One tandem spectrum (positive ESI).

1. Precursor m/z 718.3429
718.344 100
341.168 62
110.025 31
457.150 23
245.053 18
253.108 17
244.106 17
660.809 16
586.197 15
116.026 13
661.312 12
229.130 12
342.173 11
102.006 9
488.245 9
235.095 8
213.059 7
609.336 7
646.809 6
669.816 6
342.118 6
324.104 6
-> C37H43F3N9O3+ fits the precursor and fragments; [M+H]+ of C37H42F3N9O3. Structure not assigned. Eluted at 2.8 min.
Annotated peaks: 718.344 C37H43F3N9O3+ precursor | 661.312 C36H40F3N6O3+ (loss of CH3N3) | 586.197 C31H25F3N6O3+• | 253.108 C14H13N4O+ | 229.130 C9H17N4O3+ | 116.026 C3H3FN3O+ | 110.025 C2H5FNO3+

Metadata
Organism: Bacteroides thetaiotaomicron
Instrument: impact HD
Study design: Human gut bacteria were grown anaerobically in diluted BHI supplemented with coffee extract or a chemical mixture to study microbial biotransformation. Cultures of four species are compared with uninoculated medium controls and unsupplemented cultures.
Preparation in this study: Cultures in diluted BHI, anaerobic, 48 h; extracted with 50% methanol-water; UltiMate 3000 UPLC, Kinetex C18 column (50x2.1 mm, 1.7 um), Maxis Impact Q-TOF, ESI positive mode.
Setting: anaerobic
Treatment: no supplement (control)
Strain: VPI-5482
Medium: diluted BHI
Extract: 50% methanol-water
Time: 48 h
Title: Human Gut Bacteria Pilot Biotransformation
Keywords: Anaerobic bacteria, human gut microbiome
